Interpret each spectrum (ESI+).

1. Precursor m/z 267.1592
strong (>30%): 207.1381 [C13H19O2+ loss of C2H4O2] 217.1226 [C14H17O2+ loss of CH6O2] 235.1331 [C14H19O3+ loss of CH4O] 249.1487 [C15H21O3+ loss of H2O] 267.1592 [C15H23O4+ precursor]
medium (5-30%): 93.0700 [C7H9+] 97.0649 [C6H9O+] 151.1118 [C10H15O+] 189.1275 [C13H17O+ loss of C2H6O3] 193.1225 [C12H17O2+ loss of C3H6O2]
Assignment: Ion formula C15H23O4+; adduct and structure open. It comes off at 7.6 min.

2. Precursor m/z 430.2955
strong (>30%): 96.0809 [C6H10N+] 112.0758 [C6H10NO+] 430.2957 [C26H40NO4+ precursor]
medium (5-30%): 93.0700 [C7H9+] 95.0492 [C6H7O+] 107.0856 [C8H11+] 109.0649 [C7H9O+] 119.0857 [C9H11+] 121.0649 [C8H9O+] 121.1013 [C9H13+]
Assignment: Ion formula C26H40NO4+; adduct and structure open. It comes off at 7.6 min.

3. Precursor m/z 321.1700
strong (>30%): 105.0699 [C8H9+] 111.0806 [C7H11O+] 139.0755 [C8H11O2+] 243.1382 [C16H19O2+ loss of C2H6O3] 257.1538 [C17H21O2+ loss of CH2O2 + H2O] 261.1487 [C16H21O3+ loss of C2H4O2] 302.2117 302.7133 303.1590 [C18H23O4+ loss of H2O] 321.1689 [C18H25O5+ precursor]
Assignment: Ion formula C18H25O5+; adduct and structure open. It comes off at 7.6 min.

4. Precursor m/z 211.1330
strong (>30%): 151.0756 [C9H11O2+ loss of C3H8O] 151.1119 [C10H15O+ loss of C2H4O2] 179.1068 [C11H15O2+ loss of CH4O] 193.0860 211.1320 [C12H19O3+ precursor]
medium (5-30%): 81.0701 [C6H9+] 107.0856 [C8H11+] 133.1013 [C10H13+ loss of C2H6O3] 137.0963 [C9H13O+ loss of C3H6O2] 193.1225 [C12H17O2+ loss of H2O]
Assignment: Ion formula C12H19O3+; adduct and structure open. It comes off at 7.7 min.

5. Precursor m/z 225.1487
strong (>30%): 151.0755 [C9H11O2+ loss of C4H10O] 161.1326 [C12H17+ loss of CH2O2 + H2O] 165.0912 [C10H13O2+ loss of C3H8O]
medium (5-30%): 83.0493 [C5H7O+] 95.0856 [C7H11+] 119.0856 [C9H11+] 123.0805 [C8H11O+] 193.0861 207.1382 [C13H19O2+ loss of H2O] 225.1486 [C13H21O3+ precursor]
Assignment: Ion formula C13H21O3+; adduct and structure open. It comes off at 7.7 min.

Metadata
Source given for the study: Ocean Environmental Samples
Instrument: Q Exactive
Study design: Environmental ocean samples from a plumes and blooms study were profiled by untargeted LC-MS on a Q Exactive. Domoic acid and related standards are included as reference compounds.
This injection: method: Q Exactive LC-MS
Title: 220420 PlumesBlooms EnvMetabOrbi
Repository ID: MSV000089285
